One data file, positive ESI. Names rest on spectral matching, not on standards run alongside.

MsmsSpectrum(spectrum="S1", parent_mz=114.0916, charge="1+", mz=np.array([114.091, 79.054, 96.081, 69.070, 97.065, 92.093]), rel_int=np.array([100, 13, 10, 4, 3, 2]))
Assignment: Ion formula C6H12NO+; adduct and structure open. (p = 1.00). Retention time: 6 s.
Peak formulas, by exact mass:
  69.070: C5H9+ (loss of CH3NO)
  79.054: C6H7+ (loss of H2O + NH3)
  96.081: C6H10N+ (loss of H2O)
  97.065: C6H9O+ (loss of NH3)
  114.091: precursor

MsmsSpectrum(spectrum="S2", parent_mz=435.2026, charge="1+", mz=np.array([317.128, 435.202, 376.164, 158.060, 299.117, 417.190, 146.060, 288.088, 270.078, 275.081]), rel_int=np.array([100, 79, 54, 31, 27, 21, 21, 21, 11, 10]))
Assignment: C24H27N4O4+; most likely C24H26N4O4 as [M+H]+. No structure assigned. (p = 0.99). Retention time: 43 s.
Peak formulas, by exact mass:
  146.060: C9H8NO+
  158.060: C10H8NO+
  270.078: C18H10N2O+•
  275.081: C17H11N2O2+
  288.088: C18H12N2O2+•
  299.117: C20H15N2O+
  317.128: C20H17N2O2+
  376.164: C22H22N3O3+ (loss of C2H5NO)
  435.202: precursor

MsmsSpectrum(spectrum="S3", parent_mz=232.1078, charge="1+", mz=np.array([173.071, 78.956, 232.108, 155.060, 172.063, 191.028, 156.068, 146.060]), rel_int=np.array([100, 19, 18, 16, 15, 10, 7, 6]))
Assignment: Ion formula C12H14N3O2+; adduct and structure open. (p = 0.99). Retention time: 45 s.
Peak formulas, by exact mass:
  146.060: C9H8NO+ (loss of C3H6N2O)
  155.060: C10H7N2+ (loss of C2H7NO2)
  172.063: C10H8N2O+•
  173.071: C10H9N2O+ (loss of C2H5NO)
  232.108: precursor

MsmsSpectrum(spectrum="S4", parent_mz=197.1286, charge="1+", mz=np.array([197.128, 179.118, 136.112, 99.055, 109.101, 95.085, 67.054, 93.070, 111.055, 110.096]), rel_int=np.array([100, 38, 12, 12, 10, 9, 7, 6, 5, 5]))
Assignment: Ion formula C10H17N2O2+; adduct and structure open. (p = 1.00). Retention time: 52 s.
Peak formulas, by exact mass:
  67.054: C5H7+
  93.070: C7H9+
  95.085: C7H11+
  99.055: C4H7N2O+ (loss of C6H10O)
  109.101: C8H13+ (loss of C2H4N2O2)
  110.096: C7H12N+ (loss of C3H5NO2)
  111.055: C5H7N2O+ (loss of C5H10O)
  136.112: C9H14N+ (loss of CH3NO2)
  179.118: C10H15N2O+ (loss of H2O)
  197.128: precursor

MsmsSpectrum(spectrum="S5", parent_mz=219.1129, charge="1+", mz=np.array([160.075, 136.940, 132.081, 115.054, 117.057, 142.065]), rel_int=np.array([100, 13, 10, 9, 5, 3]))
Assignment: Putatively N-Acetylserotonin (C12H14N2O2, [M+H]+): c12cc(O)ccc1[nH]cc2CCNC(C)=O. Retention time: 57 s.
Peak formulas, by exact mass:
  115.054: C9H7+
  132.081: C9H10N+ (loss of C3H5NO2)
  142.065: C10H8N+ (loss of C2H7NO2)
  160.075: C10H10NO+ (piece *CCc1c[nH]c2ccc(O)cc12)

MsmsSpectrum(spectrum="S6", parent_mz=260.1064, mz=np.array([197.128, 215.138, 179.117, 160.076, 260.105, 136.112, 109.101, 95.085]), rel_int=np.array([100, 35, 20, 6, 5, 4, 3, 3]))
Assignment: No annotation. Retention time: 63 s.

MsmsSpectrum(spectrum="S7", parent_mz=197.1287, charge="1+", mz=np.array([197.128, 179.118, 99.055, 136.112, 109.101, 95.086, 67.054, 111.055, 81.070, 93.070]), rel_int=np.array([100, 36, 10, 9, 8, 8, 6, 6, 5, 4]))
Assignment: Ion formula C10H17N2O2+; adduct and structure open. (p = 1.00). Retention time: 64 s.
Peak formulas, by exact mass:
  67.054: C5H7+
  81.070: C6H9+
  93.070: C7H9+
  95.086: C7H11+
  99.055: C4H7N2O+ (loss of C6H10O)
  109.101: C8H13+ (loss of C2H4N2O2)
  111.055: C5H7N2O+ (loss of C5H10O)
  136.112: C9H14N+ (loss of CH3NO2)
  179.118: C10H15N2O+ (loss of H2O)
  197.128: precursor

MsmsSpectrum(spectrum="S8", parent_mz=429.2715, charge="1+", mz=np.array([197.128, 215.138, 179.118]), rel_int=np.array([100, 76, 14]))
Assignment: Ion formula C20H37N4O6+; adduct and structure open. (p = 1.00). Retention time: 64 s.
Peak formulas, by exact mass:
  179.118: C10H15N2O+
  197.128: C10H17N2O2+
  215.138: C10H19N2O3+

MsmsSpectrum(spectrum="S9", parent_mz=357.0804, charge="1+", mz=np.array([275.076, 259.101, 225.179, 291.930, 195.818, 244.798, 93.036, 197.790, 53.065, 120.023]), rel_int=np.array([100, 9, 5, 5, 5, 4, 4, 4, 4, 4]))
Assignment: No annotation. Retention time: 66 s.

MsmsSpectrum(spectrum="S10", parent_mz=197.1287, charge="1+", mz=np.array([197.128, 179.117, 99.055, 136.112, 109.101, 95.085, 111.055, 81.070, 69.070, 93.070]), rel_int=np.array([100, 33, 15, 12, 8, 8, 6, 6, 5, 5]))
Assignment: Ion formula C10H17N2O2+; adduct and structure open. (p = 1.00). Retention time: 69 s.
Peak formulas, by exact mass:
  69.070: C5H9+
  81.070: C6H9+
  93.070: C7H9+
  95.085: C7H11+
  99.055: C4H7N2O+ (loss of C6H10O)
  109.101: C8H13+ (loss of C2H4N2O2)
  111.055: C5H7N2O+ (loss of C5H10O)
  136.112: C9H14N+ (loss of CH3NO2)
  179.117: C10H15N2O+ (loss of H2O)
  197.128: precursor

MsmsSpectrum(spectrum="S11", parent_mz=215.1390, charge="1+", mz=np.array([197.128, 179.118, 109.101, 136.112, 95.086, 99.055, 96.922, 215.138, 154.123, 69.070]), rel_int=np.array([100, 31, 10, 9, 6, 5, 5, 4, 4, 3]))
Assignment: Neutral formula C10H18N2O3 ([M+H]+); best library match Dethiobiotin, SMILES CC1NC(=O)NC1CCCCCC(=O)O. Retention time: 76 s.
Peak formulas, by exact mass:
  69.070: C5H9+
  95.086: C7H11+
  99.055: C4H7N2O+ (piece *C1NC(=O)NC1C)
  109.101: C8H13+
  136.112: C9H14N+ (loss of CH5NO3)
  154.123: C9H16NO+ (loss of CH3NO2)
  179.118: C10H15N2O+ (loss of 2 H2O)
  197.128: C10H17N2O2+ (loss of H2O)
  215.138: precursor

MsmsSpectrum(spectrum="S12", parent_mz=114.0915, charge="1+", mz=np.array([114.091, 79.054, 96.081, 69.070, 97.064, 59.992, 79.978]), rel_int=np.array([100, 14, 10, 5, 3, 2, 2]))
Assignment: Ion formula C6H12NO+; adduct and structure open. (p = 1.00). Retention time: 78 s.
Peak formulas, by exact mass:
  69.070: C5H9+ (loss of CH3NO)
  79.054: C6H7+ (loss of H2O + NH3)
  96.081: C6H10N+ (loss of H2O)
  97.064: C6H9O+ (loss of NH3)
  114.091: precursor

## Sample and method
Instrument: Thermo Fusion
Material: metabolite standards
Method: positive ion mode
Run type: standard
Project: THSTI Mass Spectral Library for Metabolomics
